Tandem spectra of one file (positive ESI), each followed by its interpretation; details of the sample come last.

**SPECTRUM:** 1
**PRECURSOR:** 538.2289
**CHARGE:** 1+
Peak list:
(85.0289 30) [C4H5O2+]
(131.0498 16) [C9H7O+]
(137.0598 1000) [C8H9O2+]
(149.0600 31) [C9H9O2+]
(161.0598 210) [C10H9O2+]
(175.0755 359) [C11H11O2+]
(179.0706 25)
(187.0757 99) [C12H11O2+]
(193.0860 80) [C11H13O3+]
(205.0859 96) [C12H13O3+]
(217.0863 27) [C13H13O3+]
(251.1074 45) [C17H15O2+]
(279.1017 172) [C18H15O3+]
(291.1012 58)
(309.1125 28)
(311.1277 699) [C19H19O4+]
(323.1277 276)
(329.1376 143)
(341.1382 253) [C20H21O5+]
(341.1771 20)
(359.1494 35) [C20H23O6+]
(503.1927 29)
Result: Formula C26H32O11, ion [M+NH4]+. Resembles Dehydrodiconiferyl alcohol 4-O-beta-D-glucopyranoside (COc1cc(C2Oc3c(OC)cc(C=CCO)cc3C2CO)ccc1OC1OC(CO)C(O)C(O)C1O) but not peak for peak; possibly an isomer. Belongs to Phenylpropanoids and polyketides > 2-arylbenzofuran flavonoids. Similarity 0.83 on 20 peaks. RT = 257 s

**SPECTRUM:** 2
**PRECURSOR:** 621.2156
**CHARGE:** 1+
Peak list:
(113.0211 21) [C3H6NaO3+]
(185.0419 22) [C6H10NaO5+]
(201.0372 83) [C6H10NaO6+]
(203.0526 193) [C6H12NaO6+]
(209.0810 7)
(215.0676 9)
(231.0636 7)
(232.0706 258) [C11H13NaO4+•]
(233.0786 93) [C11H14NaO4+]
(303.0535 8)
(381.1144 18)
(395.1307 15)
(407.1299 7)
(411.1412 198) [C21H24NaO7+]
(441.1515 36)
(459.1611 23)
(621.2155 1000) [C28H38NaO14+ (precursor)]
Result: Ion C28H38NaO14+, likely [M+Na]+ of C28H38O14; structure open. Confidence 1.00. RT = 257 s.
Chance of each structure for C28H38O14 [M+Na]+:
  COc1cc(C(OC2OC(CO)C(O)C(O)C2O)C(CO)Oc2c(OC)cc(C=CCO)cc2OC)cc(OC)c1O, p=49%
  COc1cc(C(O)C(COC2OC(CO)C(O)C(O)C2O)Oc2c(OC)cc(CC=CO)cc2OC)cc(OC)c1O, p=10%
  COc1cc(C(O)C(COC2C(O)OC(CO)C(O)C2O)Oc2c(OC)cc(C=CCO)cc2OC)cc(OC)c1O, p=4%
  other, p=37%

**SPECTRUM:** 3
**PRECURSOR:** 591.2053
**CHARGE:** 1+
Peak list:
(100.0891 10)
(113.0208 14) [C3H6NaO3+]
(159.0744 13)
(201.0370 90) [C6H10NaO6+]
(203.0524 142) [C6H12NaO6+]
(203.0699 21)
(220.7451 13)
(232.0708 145) [C11H13NaO4+•]
(233.0791 64) [C11H14NaO4+]
(381.1309 61) [C20H22NaO6+]
(411.1399 16)
(435.1072 24) [C24H19O8+]
(453.1187 27) [C24H21O9+]
(591.2047 1000) [C27H36NaO13+ (precursor)]
Result: Ion C27H36NaO13+, likely [M+Na]+ of C27H36O13; structure open. Confidence 0.94. RT = 258 s.
Chance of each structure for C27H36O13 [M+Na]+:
  Guaiacylglycerol beta-sinapyl ether 7-O-glucoside, COc1cc(C(OC2OC(CO)C(O)C(O)C2O)C(CO)Oc2c(OC)cc(C=CCO)cc2OC)ccc1O, p=46%
  COc1cc(C=CCO)ccc1OC(CO)C(OC1OC(CO)C(O)C(O)C1O)c1cc(OC)c(O)c(OC)c1, p=13%
  Citrusin B, COc1cc(C(O)C(CO)Oc2c(OC)cc(C=CCO)cc2OC)ccc1OC1OC(CO)C(O)C(O)C1O, p=6%
  other, p=35%

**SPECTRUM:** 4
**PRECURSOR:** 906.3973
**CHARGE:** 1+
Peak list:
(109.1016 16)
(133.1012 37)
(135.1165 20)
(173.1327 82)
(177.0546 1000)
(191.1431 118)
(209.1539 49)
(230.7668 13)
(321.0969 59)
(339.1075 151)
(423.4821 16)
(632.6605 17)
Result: Not annotated. RT = 258 s

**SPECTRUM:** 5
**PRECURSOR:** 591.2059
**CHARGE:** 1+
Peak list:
(103.8979 15)
(122.1296 14)
(170.9024 14)
(185.0422 30) [C6H10NaO5+]
(201.0367 74) [C6H10NaO6+]
(203.0530 158) [C6H12NaO6+]
(219.1012 15)
(232.0707 139) [C11H13NaO4+•]
(233.0785 65) [C11H14NaO4+]
(344.9278 17)
(381.1270 62)
(468.3961 16)
(591.2047 1000) [C27H36NaO13+ (precursor)]
Result: Ion C27H36NaO13+, likely [M+Na]+ of C27H36O13; structure open. Confidence 0.94. RT = 259 s.
Chance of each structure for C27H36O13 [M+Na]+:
  Guaiacylglycerol beta-sinapyl ether 7-O-glucoside, COc1cc(C(OC2OC(CO)C(O)C(O)C2O)C(CO)Oc2c(OC)cc(C=CCO)cc2OC)ccc1O, p=46%
  COc1cc(C=CCO)ccc1OC(CO)C(OC1OC(CO)C(O)C(O)C1O)c1cc(OC)c(O)c(OC)c1, p=13%
  Citrusin B, COc1cc(C(O)C(CO)Oc2c(OC)cc(C=CCO)cc2OC)ccc1OC1OC(CO)C(O)C(O)C1O, p=6%
  other, p=35%

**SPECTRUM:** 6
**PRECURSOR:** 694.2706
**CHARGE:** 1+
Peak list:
(83.0497 100) [C5H7O+]
(85.0288 67) [C4H5O2+]
(97.0287 86) [C5H5O2+]
(111.0445 61) [C6H7O2+]
(121.0284 121) [C7H5O2+]
(127.0392 83) [C6H7O3+]
(137.0597 850) [C8H9O2+]
(139.0391 469) [C7H7O3+]
(157.0496 188) [C7H9O4+]
(161.0601 208) [C10H9O2+]
(175.0755 260) [C11H11O2+]
(187.0759 136) [C12H11O2+]
(251.1057 72)
(255.0868 62) [C12H15O6+]
(279.1013 276)
(283.0802 103)
(291.1032 90) [C19H15O3+]
(301.0934 109) [C13H17O8+]
(311.0941 75)
(311.1278 1000) [C19H19O4+]
(319.1012 77)
(323.1279 277) [C20H19O4+]
Result: Ion C33H44NO15+, likely [M+NH4]+ of C33H40O15; structure open. Class: 2-arylbenzofuran flavonoids. Confidence 0.97. RT = 260 s

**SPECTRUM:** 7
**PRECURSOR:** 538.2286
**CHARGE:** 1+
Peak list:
(85.0291 29) [C4H5O2+]
(137.0598 1000) [C8H9O2+]
(149.0598 60) [C9H9O2+]
(161.0598 255) [C10H9O2+]
(162.0672 22)
(163.0751 21)
(175.0754 384) [C11H11O2+]
(179.0702 24)
(187.0754 83) [C12H11O2+]
(193.0860 82) [C11H13O3+]
(199.0755 29) [C13H11O2+]
(205.0860 78) [C12H13O3+]
(217.0863 22) [C13H13O3+]
(247.0759 17) [C17H11O2+]
(251.1067 56) [C17H15O2+]
(279.1017 177) [C18H15O3+]
(291.1015 70) [C19H15O3+]
(309.1123 16)
(311.1277 491) [C19H19O4+]
(323.1279 187)
(329.1384 73) [C19H21O5+]
(341.1384 133) [C20H21O5+]
Result: [M+NH4]+ of Dehydrodiconiferyl alcohol 4-O-beta-D-glucopyranoside (C26H32O11); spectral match. COc1cc(C2Oc3c(OC)cc(C=CCO)cc3C2CO)ccc1OC1OC(CO)C(O)C(O)C1O Isomers are not excluded. Compound class: Phenylpropanoids and polyketides / 2-arylbenzofuran flavonoids. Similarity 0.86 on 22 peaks. RT = 261 s

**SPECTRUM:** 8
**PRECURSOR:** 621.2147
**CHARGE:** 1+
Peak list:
(83.0109 9)
(95.0109 12)
(112.0135 6)
(113.0211 25) [C3H6NaO3+]
(157.0475 7)
(185.0420 29) [C6H10NaO5+]
(201.0369 173) [C6H10NaO6+]
(203.0525 128) [C6H12NaO6+]
(209.0809 11)
(215.0687 12)
(217.0475 6)
(231.0630 11)
(232.0706 394) [C11H13NaO4+•]
(233.0782 177) [C11H14NaO4+]
(249.0723 6)
(381.1162 6)
(411.1409 264)
(427.1367 6)
(441.1517 32) [C22H26NaO8+]
(459.1638 9)
(621.2152 1000) [C28H38NaO14+ (precursor)]
Result: Ion C28H38NaO14+, likely [M+Na]+ of C28H38O14; structure open. Confidence 1.00. RT = 261 s.
Chance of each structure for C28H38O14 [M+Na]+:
  COc1cc(C(OC2OC(CO)C(O)C(O)C2O)C(CO)Oc2c(OC)cc(C=CCO)cc2OC)cc(OC)c1O, p=49%
  COc1cc(C(O)C(COC2OC(CO)C(O)C(O)C2O)Oc2c(OC)cc(CC=CO)cc2OC)cc(OC)c1O, p=10%
  COc1cc(C(O)C(COC2C(O)OC(CO)C(O)C2O)Oc2c(OC)cc(C=CCO)cc2OC)cc(OC)c1O, p=4%
  other, p=37%

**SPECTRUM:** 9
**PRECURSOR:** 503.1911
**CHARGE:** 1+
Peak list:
(85.0290 58) [C4H5O2+]
(97.0289 14)
(127.0389 17)
(137.0597 1000) [C8H9O2+]
(149.0596 17)
(161.0597 222) [C10H9O2+]
(175.0754 396) [C11H11O2+]
(179.0699 20)
(187.0753 135) [C12H11O2+]
(199.0753 95) [C13H11O2+]
(219.0807 20)
(247.0755 34)
(251.1065 151) [C17H15O2+]
(259.0750 25)
(263.1068 39)
(279.1015 234) [C18H15O3+]
(291.1013 166) [C19H15O3+]
(292.1091 41)
(295.1323 29)
(311.1276 468) [C19H19O4+]
(323.1277 237) [C20H19O4+]
(341.1384 14)
Result: The ion is C26H31O10+. Confidence 1.00. RT = 262 s

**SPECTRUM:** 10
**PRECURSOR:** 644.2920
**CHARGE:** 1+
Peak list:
(93.0340 32)
(121.0649 13)
(125.0599 13)
(137.0596 14)
(149.0599 82) [C9H9O2+]
(151.0757 14)
(153.0909 39)
(161.0597 26)
(163.0754 11)
(177.0547 124) [C10H9O3+]
(181.0859 144) [C10H13O3+]
(189.0915 11)
(191.0699 12)
(193.0857 19)
(207.1015 28)
(209.0809 1000) [C11H13O4+]
(287.1277 16)
(331.1549 18)
Result: Ion C30H46NO14+, likely [M+NH4]+ of C30H42O14; structure open. Confidence 0.97. RT = 262 s

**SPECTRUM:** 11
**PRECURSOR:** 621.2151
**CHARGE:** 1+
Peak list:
(83.0108 6)
(95.0108 11)
(96.0186 7)
(112.0135 7)
(113.0213 23) [C3H6NaO3+]
(141.0159 5)
(185.0425 21) [C6H10NaO5+]
(201.0370 160) [C6H10NaO6+]
(203.0524 126) [C6H12NaO6+]
(209.0807 8)
(215.0677 7)
(231.0625 11)
(232.0706 382) [C11H13NaO4+•]
(233.0784 176) [C11H14NaO4+]
(381.1209 6)
(411.1409 263)
(427.1383 7)
(441.1517 28) [C22H26NaO8+]
(459.1602 7)
(621.2153 1000) [C28H38NaO14+ (precursor)]
Result: Ion C28H38NaO14+, likely [M+Na]+ of C28H38O14; structure open. Confidence 1.00. RT = 262 s.
Chance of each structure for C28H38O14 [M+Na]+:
  COc1cc(C(OC2OC(CO)C(O)C(O)C2O)C(CO)Oc2c(OC)cc(C=CCO)cc2OC)cc(OC)c1O, p=49%
  COc1cc(C(O)C(COC2OC(CO)C(O)C(O)C2O)Oc2c(OC)cc(CC=CO)cc2OC)cc(OC)c1O, p=10%
  COc1cc(C(O)C(COC2C(O)OC(CO)C(O)C2O)Oc2c(OC)cc(C=CCO)cc2OC)cc(OC)c1O, p=4%
  other, p=37%

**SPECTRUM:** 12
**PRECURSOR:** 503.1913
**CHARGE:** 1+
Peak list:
(85.0290 59) [C4H5O2+]
(127.0390 19)
(137.0597 1000) [C8H9O2+]
(149.0596 21)
(161.0597 209) [C10H9O2+]
(175.0754 391) [C11H11O2+]
(179.0703 19)
(187.0753 138) [C12H11O2+]
(199.0754 94) [C13H11O2+]
(217.0861 17)
(219.0809 16)
(231.0803 17)
(247.0754 30)
(251.1065 139) [C17H15O2+]
(259.0754 28)
(263.1066 36)
(279.1014 247) [C18H15O3+]
(291.1014 172) [C19H15O3+]
(292.1091 36)
(295.1326 27)
(311.1276 506) [C19H19O4+]
(323.1277 239) [C20H19O4+]
Result: The ion is C26H31O10+. Confidence 1.00. RT = 263 s

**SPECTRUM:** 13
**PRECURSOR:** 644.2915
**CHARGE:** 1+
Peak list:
(93.0340 26)
(121.0648 14)
(125.0600 16)
(149.0598 72) [C9H9O2+]
(153.0912 34)
(161.0597 21)
(177.0546 129) [C10H9O3+]
(181.0859 127) [C10H13O3+]
(191.0704 11)
(193.0861 21)
(207.1015 12)
(209.0808 1000) [C11H13O4+]
Result: Ion C30H46NO14+, likely [M+NH4]+ of C30H42O14; structure open. Confidence 0.97. RT = 263 s

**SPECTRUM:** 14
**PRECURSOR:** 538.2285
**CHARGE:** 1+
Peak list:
(85.0288 28) [C4H5O2+]
(137.0598 1000) [C8H9O2+]
(149.0597 65) [C9H9O2+]
(161.0598 252) [C10H9O2+]
(162.0679 18)
(163.0757 17)
(175.0754 390) [C11H11O2+]
(179.0702 26)
(187.0754 93) [C12H11O2+]
(193.0861 78) [C11H13O3+]
(199.0758 26) [C13H11O2+]
(205.0859 74) [C12H13O3+]
(217.0859 22) [C13H13O3+]
(247.0754 15) [C17H11O2+]
(251.1064 62)
(279.1015 184) [C18H15O3+]
(291.1013 74) [C19H15O3+]
(309.1107 22)
(311.1277 584) [C19H19O4+]
(323.1278 196)
(329.1385 82) [C19H21O5+]
(341.1382 159) [C20H21O5+]
Result: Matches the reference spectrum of Dehydrodiconiferyl alcohol 4-O-beta-D-glucopyranoside. Formula C26H32O11, ion [M+NH4]+, structure COc1cc(C2Oc3c(OC)cc(C=CCO)cc3C2CO)ccc1OC1OC(CO)C(O)C(O)C1O. Isomers are not excluded. Class: Phenylpropanoids and polyketides > 2-arylbenzofuran flavonoids. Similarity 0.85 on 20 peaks. RT = 264 s

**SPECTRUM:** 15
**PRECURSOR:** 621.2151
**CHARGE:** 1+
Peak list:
(83.0106 6)
(95.0108 9)
(96.0184 7)
(113.0210 21) [C3H6NaO3+]
(126.0283 6)
(157.0472 6)
(185.0420 18) [C6H10NaO5+]
(201.0369 145) [C6H10NaO6+]
(203.0526 110) [C6H12NaO6+]
(209.0808 7)
(217.0489 6)
(231.0643 9)
(232.0706 384) [C11H13NaO4+•]
(233.0785 175) [C11H14NaO4+]
(250.0824 6)
(411.1407 263)
(427.1384 8)
(441.1512 36)
(459.1635 6)
(471.0302 5)
(511.5718 6)
(621.2152 1000) [C28H38NaO14+ (precursor)]
Result: Ion C28H38NaO14+, likely [M+Na]+ of C28H38O14; structure open. Confidence 1.00. RT = 264 s.
Chance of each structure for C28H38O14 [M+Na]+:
  COc1cc(C(OC2OC(CO)C(O)C(O)C2O)C(CO)Oc2c(OC)cc(C=CCO)cc2OC)cc(OC)c1O, p=49%
  COc1cc(C(O)C(COC2OC(CO)C(O)C(O)C2O)Oc2c(OC)cc(CC=CO)cc2OC)cc(OC)c1O, p=10%
  COc1cc(C(O)C(COC2C(O)OC(CO)C(O)C2O)Oc2c(OC)cc(C=CCO)cc2OC)cc(OC)c1O, p=4%
  other, p=37%

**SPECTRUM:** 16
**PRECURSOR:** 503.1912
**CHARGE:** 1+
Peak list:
(85.0290 66) [C4H5O2+]
(127.0389 15)
(137.0598 1000) [C8H9O2+]
(145.0500 17)
(161.0597 245) [C10H9O2+]
(175.0753 411) [C11H11O2+]
(179.0703 23)
(187.0754 141) [C12H11O2+]
(199.0754 100) [C13H11O2+]
(219.0805 23)
(231.0801 16)
(247.0753 34)
(251.1066 135) [C17H15O2+]
(259.0754 29)
(263.1061 42)
(279.1015 256) [C18H15O3+]
(279.1320 16)
(291.1013 163) [C19H15O3+]
(292.1102 41)
(295.1333 31)
(311.1276 508) [C19H19O4+]
(323.1278 277) [C20H19O4+]
Result: The ion is C26H31O10+. Confidence 1.00. RT = 264 s

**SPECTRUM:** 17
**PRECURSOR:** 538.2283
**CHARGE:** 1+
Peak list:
(85.0291 39) [C4H5O2+]
(137.0598 1000) [C8H9O2+]
(149.0600 50) [C9H9O2+]
(161.0598 247) [C10H9O2+]
(162.0675 20)
(175.0753 409) [C11H11O2+]
(179.0704 30)
(187.0750 79) [C12H11O2+]
(193.0859 65) [C11H13O3+]
(199.0758 39) [C13H11O2+]
(205.0859 48) [C12H13O3+]
(247.0748 26)
(251.1066 66) [C17H15O2+]
(263.1075 15)
(279.1012 203)
(291.1003 52)
(309.1122 20)
(311.1277 544) [C19H19O4+]
(323.1275 198)
(329.1381 73) [C19H21O5+]
(341.1385 163) [C20H21O5+]
(379.0929 14)
Result: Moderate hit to Dehydrodiconiferyl alcohol 4-O-beta-D-glucopyranoside, COc1cc(C2Oc3c(OC)cc(C=CCO)cc3C2CO)ccc1OC1OC(CO)C(O)C(O)C1O; C26H32O11 as [M+NH4]+. The formula is firmer than the structure. Compound class: Phenylpropanoids and polyketides / 2-arylbenzofuran flavonoids. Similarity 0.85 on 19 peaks. RT = 265 s

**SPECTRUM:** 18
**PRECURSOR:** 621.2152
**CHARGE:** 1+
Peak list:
(69.9958 7)
(113.0211 21) [C3H6NaO3+]
(137.0603 8)
(139.9339 8)
(185.0422 25) [C6H10NaO5+]
(201.0370 149) [C6H10NaO6+]
(203.0524 118) [C6H12NaO6+]
(215.0683 12)
(231.0628 13)
(232.0706 364) [C11H13NaO4+•]
(233.0565 13)
(233.0784 161) [C11H14NaO4+]
(306.6658 10)
(411.1411 222) [C21H24NaO7+]
(441.1522 21) [C22H26NaO8+]
(459.1586 12)
(601.9547 11)
(621.2151 1000) [C28H38NaO14+ (precursor)]
Result: Ion C28H38NaO14+, likely [M+Na]+ of C28H38O14; structure open. Confidence 1.00. RT = 265 s.
Chance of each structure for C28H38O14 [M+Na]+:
  COc1cc(C(OC2OC(CO)C(O)C(O)C2O)C(CO)Oc2c(OC)cc(C=CCO)cc2OC)cc(OC)c1O, p=49%
  COc1cc(C(O)C(COC2OC(CO)C(O)C(O)C2O)Oc2c(OC)cc(CC=CO)cc2OC)cc(OC)c1O, p=10%
  COc1cc(C(O)C(COC2C(O)OC(CO)C(O)C2O)Oc2c(OC)cc(C=CCO)cc2OC)cc(OC)c1O, p=4%
  other, p=37%

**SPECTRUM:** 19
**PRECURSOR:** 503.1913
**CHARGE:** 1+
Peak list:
(85.0289 68) [C4H5O2+]
(101.0061 26)
(127.0377 29)
(137.0598 1000) [C8H9O2+]
(161.0595 201) [C10H9O2+]
(166.8330 25)
(175.0755 450) [C11H11O2+]
(187.0760 143) [C12H11O2+]
(199.0756 108) [C13H11O2+]
(210.8371 28)
(247.0755 36)
(251.1059 150)
(263.1060 40)
(279.1016 251) [C18H15O3+]
(291.1012 207)
(292.1100 44)
(308.1053 28)
(311.1275 513) [C19H19O4+]
(323.1269 279)
Result: The ion is C26H31O10+. Confidence 1.00. RT = 265 s

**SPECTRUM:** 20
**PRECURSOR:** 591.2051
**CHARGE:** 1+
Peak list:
(83.0109 10) [C2H4NaO2+]
(95.0107 9) [C3H4NaO2+]
(96.0185 7)
(112.0133 8)
(113.0211 27) [C3H6NaO3+]
(185.0417 25) [C6H10NaO5+]
(201.0369 177) [C6H10NaO6+]
(202.0599 13)
(203.0524 123) [C6H12NaO6+]
(215.0676 9)
(232.0706 221) [C11H13NaO4+•]
(233.0784 124) [C11H14NaO4+]
(381.1300 132)
(397.1252 5)
(411.1409 27)
(429.1506 8)
(591.2046 1000) [C27H36NaO13+ (precursor)]
Result: Ion C27H36NaO13+, likely [M+Na]+ of C27H36O13; structure open. Confidence 0.96. RT = 266 s.
Chance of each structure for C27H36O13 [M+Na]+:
  Guaiacylglycerol beta-sinapyl ether 7-O-glucoside, COc1cc(C(OC2OC(CO)C(O)C(O)C2O)C(CO)Oc2c(OC)cc(C=CCO)cc2OC)ccc1O, p=46%
  COc1cc(C=CCO)ccc1OC(CO)C(OC1OC(CO)C(O)C(O)C1O)c1cc(OC)c(O)c(OC)c1, p=13%
  Citrusin B, COc1cc(C(O)C(CO)Oc2c(OC)cc(C=CCO)cc2OC)ccc1OC1OC(CO)C(O)C(O)C1O, p=6%
  other, p=35%

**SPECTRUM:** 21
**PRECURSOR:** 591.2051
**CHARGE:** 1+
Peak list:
(83.0109 6)
(95.0106 7)
(112.0132 7)
(113.0211 24) [C3H6NaO3+]
(185.0421 25) [C6H10NaO5+]
(201.0369 170) [C6H10NaO6+]
(202.0606 11)
(203.0524 119) [C6H12NaO6+]
(215.0674 7)
(232.0706 210) [C11H13NaO4+•]
(233.0784 125) [C11H14NaO4+]
(381.1304 134)
(397.1268 7)
(411.1402 16)
(429.1528 6)
(560.1862 6)
(591.2045 1000) [C27H36NaO13+ (precursor)]
Result: Ion C27H36NaO13+, likely [M+Na]+ of C27H36O13; structure open. Confidence 0.96. RT = 267 s.
Chance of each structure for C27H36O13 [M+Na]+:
  Guaiacylglycerol beta-sinapyl ether 7-O-glucoside, COc1cc(C(OC2OC(CO)C(O)C(O)C2O)C(CO)Oc2c(OC)cc(C=CCO)cc2OC)ccc1O, p=46%
  COc1cc(C=CCO)ccc1OC(CO)C(OC1OC(CO)C(O)C(O)C1O)c1cc(OC)c(O)c(OC)c1, p=13%
  Citrusin B, COc1cc(C(O)C(CO)Oc2c(OC)cc(C=CCO)cc2OC)ccc1OC1OC(CO)C(O)C(O)C1O, p=6%
  other, p=35%

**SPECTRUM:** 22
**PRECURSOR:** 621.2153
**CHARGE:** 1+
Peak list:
(66.0787 8)
(79.1139 8)
(92.9507 9)
(113.0213 14) [C3H6NaO3+]
(177.0542 13)
(185.0414 22)
(201.0365 101)
(203.0525 112) [C6H12NaO6+]
(215.0683 30) [C11H12NaO3+]
(232.0707 292) [C11H13NaO4+•]
(233.0782 137) [C11H14NaO4+]
(279.1227 12) [C15H19O5+]
(333.1443 16)
(392.4506 14)
(411.1409 237)
(427.0581 10)
(427.1339 10)
(441.1533 36) [C22H26NaO8+]
(459.1603 27)
(575.1425 19)
(575.2283 28)
(621.2150 1000) [C28H38NaO14+ (precursor)]
Result: Ion C28H38NaO14+, likely [M+Na]+ of C28H38O14; structure open. Confidence 0.98. RT = 268 s.
Chance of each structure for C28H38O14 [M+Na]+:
  COc1cc(C(OC2OC(CO)C(O)C(O)C2O)C(CO)Oc2c(OC)cc(C=CCO)cc2OC)cc(OC)c1O, p=49%
  COc1cc(C(O)C(COC2OC(CO)C(O)C(O)C2O)Oc2c(OC)cc(CC=CO)cc2OC)cc(OC)c1O, p=10%
  COc1cc(C(O)C(COC2C(O)OC(CO)C(O)C2O)Oc2c(OC)cc(C=CCO)cc2OC)cc(OC)c1O, p=4%
  other, p=37%

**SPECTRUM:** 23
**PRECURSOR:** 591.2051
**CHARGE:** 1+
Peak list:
(50.9371 6)
(95.0104 14) [C3H4NaO2+]
(103.9652 7)
(113.0212 19) [C3H6NaO3+]
(182.0650 9)
(185.0419 20) [C6H10NaO5+]
(194.1764 8)
(201.0368 160) [C6H10NaO6+]
(202.0602 13)
(203.0522 95)
(232.0705 196) [C11H13NaO4+•]
(233.0783 114) [C11H14NaO4+]
(271.1637 8)
(381.1302 118)
(411.1362 21)
(429.1524 12) [C21H26NaO8+]
(489.7265 9)
(495.5656 9)
(591.2045 1000) [C27H36NaO13+ (precursor)]
Result: Ion C27H36NaO13+, likely [M+Na]+ of C27H36O13; structure open. Confidence 0.96. RT = 268 s.
Chance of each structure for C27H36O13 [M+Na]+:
  Guaiacylglycerol beta-sinapyl ether 7-O-glucoside, COc1cc(C(OC2OC(CO)C(O)C(O)C2O)C(CO)Oc2c(OC)cc(C=CCO)cc2OC)ccc1O, p=46%
  COc1cc(C=CCO)ccc1OC(CO)C(OC1OC(CO)C(O)C(O)C1O)c1cc(OC)c(O)c(OC)c1, p=13%
  Citrusin B, COc1cc(C(O)C(CO)Oc2c(OC)cc(C=CCO)cc2OC)ccc1OC1OC(CO)C(O)C(O)C1O, p=6%
  other, p=35%

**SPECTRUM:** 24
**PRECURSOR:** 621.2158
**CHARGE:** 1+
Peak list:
(55.9129 8)
(79.0624 7)
(113.0211 17) [C3H6NaO3+]
(116.9263 8)
(149.8415 8)
(177.0553 13) [C10H9O3+]
(185.0414 23)
(201.0369 83) [C6H10NaO6+]
(203.0526 132) [C6H12NaO6+]
(215.0678 21) [C11H12NaO3+]
(226.0906 9)
(232.0706 263) [C11H13NaO4+•]
(233.0784 121) [C11H14NaO4+]
(387.1117 21) [C11H24NaO13+]
(411.1406 261)
(441.1528 40) [C22H26NaO8+]
(459.1658 16)
(575.1465 19)
(621.2151 1000) [C28H38NaO14+ (precursor)]
Result: Ion C28H38NaO14+, likely [M+Na]+ of C28H38O14; structure open. Confidence 0.99. RT = 269 s.
Chance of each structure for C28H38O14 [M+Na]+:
  COc1cc(C(OC2OC(CO)C(O)C(O)C2O)C(CO)Oc2c(OC)cc(C=CCO)cc2OC)cc(OC)c1O, p=49%
  COc1cc(C(O)C(COC2OC(CO)C(O)C(O)C2O)Oc2c(OC)cc(CC=CO)cc2OC)cc(OC)c1O, p=10%
  COc1cc(C(O)C(COC2C(O)OC(CO)C(O)C2O)Oc2c(OC)cc(C=CCO)cc2OC)cc(OC)c1O, p=4%
  other, p=37%

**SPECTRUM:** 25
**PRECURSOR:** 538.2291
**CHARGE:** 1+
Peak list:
(85.0290 23) [C4H5O2+]
(137.0598 415) [C8H9O2+]
(145.0498 11)
(149.0596 11) [C9H9O2+]
(161.0600 104) [C10H9O2+]
(163.0756 18)
(175.0756 125) [C11H11O2+]
(187.0754 96) [C12H11O2+]
(199.0755 19) [C13H11O2+]
(205.0866 12) [C12H13O3+]
(217.0858 14) [C13H13O3+]
(247.0753 34) [C17H11O2+]
(251.1064 180) [C17H15O2+]
(279.1015 553) [C18H15O3+]
(291.1016 26) [C19H15O3+]
(311.1277 1000) [C19H19O4+]
(323.1280 90)
(329.1381 23) [C19H21O5+]
(341.1382 30) [C20H21O5+]
Result: C26H32O11, [M+NH4]+: Dehydrodiconiferyl alcohol 4-O-beta-D-glucopyranoside or an isomer (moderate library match). O1C(CO)C(O)C(O)C(O)C1Oc1ccc(C2Oc3c(OC)cc(C=CCO)cc3C2CO)cc1OC. Compound class: 2-arylbenzofuran flavonoids. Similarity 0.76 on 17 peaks. RT = 269 s

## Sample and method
Species: Schoenoplectus pungens
Mass spectrometer: Orbitrap Fusion
Setting: botanical garden, adult live plants
Material: stem
Dataset: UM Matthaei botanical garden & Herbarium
